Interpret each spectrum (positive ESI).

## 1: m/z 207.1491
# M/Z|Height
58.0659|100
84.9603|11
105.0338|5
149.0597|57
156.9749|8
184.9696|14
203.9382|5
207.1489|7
C12H19N2O+; most likely C12H18N2O as [M+H]+. No structure assigned. Observed at 1.6 min.
Peak assignments: 58.0659 C3H8N+; 105.0338 C7H5O+; 207.1489 precursor
Candidates for C12H18N2O [M+H]+, with the chance of each: 0.24 Norlidocaine, CCNCC(=O)Nc1c(C)cccc1C; 0.07 2-amino-2',6'-butyroxylidide, CCC(N)C(=O)Nc1c(C)cccc1C; 0.69 other

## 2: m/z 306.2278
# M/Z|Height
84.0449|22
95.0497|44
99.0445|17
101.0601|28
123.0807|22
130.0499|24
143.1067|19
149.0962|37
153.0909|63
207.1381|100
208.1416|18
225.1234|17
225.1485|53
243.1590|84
Composition C15H32NO5+; not identified further. Observed at 2.4 min.
Peak assignments: 95.0497 C6H7O+; 99.0445 C5H7O2+; 101.0601 C5H9O2+; 123.0807 C8H11O+; 143.1067 C8H15O2+; 149.0962 C10H13O+; 153.0909 C9H13O2+; 207.1381 C13H19O2+ (C2H13NO3 lost); 225.1485 C13H21O3+ (C2H11NO2 lost); 243.1590 C13H23O4+ (C2H9NO lost)

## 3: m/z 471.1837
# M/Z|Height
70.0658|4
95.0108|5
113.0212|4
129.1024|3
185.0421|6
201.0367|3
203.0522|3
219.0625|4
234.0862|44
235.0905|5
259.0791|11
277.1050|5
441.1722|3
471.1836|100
C20H32NaO11+; most likely C20H32O11 as [M+Na]+. No structure assigned. Likely class: Benzene and substituted derivatives. Observed at 2.4 min.
Peak assignments: 95.0108 C3H4NaO2+; 113.0212 C3H6NaO3+; 185.0421 C6H10NaO5+; 201.0367 C6H10NaO6+; 203.0522 C6H12NaO6+; 219.0625 C10H12NaO4+; 234.0862 C11H15NaO4+•; 259.0791 C9H16NaO7+; 277.1050 C13H18NaO5+; 471.1836 precursor
Candidates for C20H32O11 [M+Na]+, with the chance of each: 0.19 COc1cc(CCCO)cc(OC)c1OC(CO)COC1OC(CO)C(O)C(O)C1O (in silico); 0.13 COc1cc(OC(CO)COC2OC(CO)C(O)C(O)C2O)c(OC)cc1CCCO; 0.68 other

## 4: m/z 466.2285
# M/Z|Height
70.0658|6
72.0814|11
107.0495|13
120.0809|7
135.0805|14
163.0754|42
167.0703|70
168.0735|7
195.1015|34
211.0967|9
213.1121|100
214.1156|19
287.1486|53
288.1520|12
C20H36NO11+; most likely C20H32O11 as [M+NH4]+. No structure assigned. Observed at 2.4 min.
Peak assignments: 107.0495 C7H7O+; 135.0805 C9H11O+; 163.0754 C10H11O2+; 167.0703 C9H11O3+; 195.1015 C11H15O3+; 211.0967 C11H15O4+; 213.1121 C11H17O4+; 287.1486 C14H23O6+
Candidates for C20H32O11 [M+NH4]+, with the chance of each: 0.14 COc1cc(CCCO)cc(OC)c1OC(CO)COC1OC(CO)C(O)C(O)C1O (in silico); 0.06 COc1cc(OC(CO)COC2OC(CO)C(O)C(O)C2O)c(OC)cc1CCCO; 0.80 other

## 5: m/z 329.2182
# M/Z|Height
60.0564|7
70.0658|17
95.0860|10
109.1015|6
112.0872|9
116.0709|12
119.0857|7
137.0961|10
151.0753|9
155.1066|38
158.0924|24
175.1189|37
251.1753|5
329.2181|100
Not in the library, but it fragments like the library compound (CCCC=CC(=O)NC(CCCNC(=N)N)C(=O)O) offset by +58.0419 = +C3H6O. (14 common, 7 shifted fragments) Formula C15H28N4O4, [M+H]+. The link is tentative. Observed at 2.8 min.
Peak assignments: 70.0658 C4H8N+; 112.0872 C5H10N3+; 116.0709 C5H10NO2+; 137.0961 C9H13O+; 155.1066 C9H15O2+; 158.0924 C6H12N3O2+; 175.1189 C6H15N4O2+; 251.1753 C14H23N2O2+ (CH6N2O2 lost); 329.2181 precursor

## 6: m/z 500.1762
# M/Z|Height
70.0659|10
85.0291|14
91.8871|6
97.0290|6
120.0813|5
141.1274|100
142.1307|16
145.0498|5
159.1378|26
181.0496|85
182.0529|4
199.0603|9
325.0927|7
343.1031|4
C22H30NO12+; most likely C22H26O12 as [M+NH4]+. No structure assigned. Observed at 2.8 min.
Peak assignments: 85.0291 C4H5O2+; 97.0290 C5H5O2+; 141.1274 C9H17O+; 145.0498 C6H9O4+; 159.1378 C9H19O2+; 181.0496 C9H9O4+; 199.0603 C9H11O5+; 325.0927 C15H17O8+; 343.1031 C15H19O9+
Candidates for C22H26O12 [M+NH4]+, with the chance of each: 0.45 4-Hydroxy-2-methoxyphenol 1-O-(6-O-syringoyl)glucoside, COc1cc(O)ccc1OC1OC(COC(=O)c2cc(OC)c(O)c(OC)c2)C(O)C(O)C1O; 0.21 COc1cc(OC2OC(COC(=O)c3cc(OC)c(O)c(OC)c3)C(O)C(O)C2O)ccc1O; 0.07 COc1ccc(OC2OC(COC(=O)c3cc(OC)c(O)c(OC)c3)C(O)C(O)C2O)c(O)c1; 0.27 other

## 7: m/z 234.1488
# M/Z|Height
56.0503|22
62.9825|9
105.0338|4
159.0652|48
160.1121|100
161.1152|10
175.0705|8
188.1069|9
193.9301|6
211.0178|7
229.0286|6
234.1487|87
Composition C14H20NO2+; not identified further. Likely class: Piperidines. Observed at 2.9 min.
Peak assignments: 56.0503 C3H6N+; 105.0338 C7H5O+; 160.1121 C11H14N+ (C3H6O2 lost); 188.1069 C12H14NO+ (C2H6O lost); 234.1487 precursor

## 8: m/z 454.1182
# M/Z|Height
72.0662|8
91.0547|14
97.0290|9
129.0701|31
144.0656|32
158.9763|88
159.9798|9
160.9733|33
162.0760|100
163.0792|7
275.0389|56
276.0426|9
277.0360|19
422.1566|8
C22H26Cl2NO5+; most likely C22H25Cl2NO5 as [M+H]+. No structure assigned. Observed at 3.6 min.
Peak assignments: 91.0547 C7H7+; 97.0290 C5H5O2+; 129.0701 C10H9+; 144.0656 C6H10NO3+; 158.9763 C7H5Cl2+; 162.0760 C6H12NO4+; 275.0389 C16H13Cl2+
Candidates for C22H25Cl2NO5 [M+H]+, with the chance of each: 0.11 OCC1OC(NC2CCC(c3ccc(Cl)c(Cl)c3)c3ccccc32)C(O)C(O)C1O; 0.04 O=C(CNC1CCC(c2ccc(Cl)c(Cl)c2)c2ccccc21)C(O)C(O)C(O)CO (in silico); 0.85 other

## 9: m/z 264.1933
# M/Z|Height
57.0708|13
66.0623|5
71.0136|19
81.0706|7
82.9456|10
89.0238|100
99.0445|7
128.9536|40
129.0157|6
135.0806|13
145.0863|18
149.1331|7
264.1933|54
Composition C14H27NNaO2+; not identified further. Another ion of the same compound would help confirm this. Observed at 4.4 min.
Peak assignments: 57.0708 C4H9+; 71.0136 C3H3O2+; 81.0706 C6H9+; 99.0445 C5H7O2+; 135.0806 C9H11O+; 149.1331 C11H17+; 264.1933 precursor

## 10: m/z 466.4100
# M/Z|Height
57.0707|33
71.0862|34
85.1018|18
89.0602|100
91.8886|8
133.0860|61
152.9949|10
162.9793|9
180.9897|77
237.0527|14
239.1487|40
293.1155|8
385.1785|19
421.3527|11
C25H56NO6+; most likely C25H52O6 as [M+NH4]+. No structure assigned. Likely class: Organooxygen compounds. Observed at 6.2 min.
Peak assignments: 57.0707 C4H9+; 71.0862 C5H11+; 85.1018 C6H13+; 239.1487 C10H23O6+; 421.3527 C23H49O6+ (C2H7N lost)
Candidates for C25H52O6 [M+NH4]+, with the chance of each: 0.50 CCCCCCCCCCCCCCCOCCOCCOCCOCCOCCO; 0.50 other

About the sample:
Organism: Homo sapiens
Instrument: Q Exactive
Study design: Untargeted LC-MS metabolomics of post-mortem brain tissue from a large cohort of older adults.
Material: brain tissue
Study: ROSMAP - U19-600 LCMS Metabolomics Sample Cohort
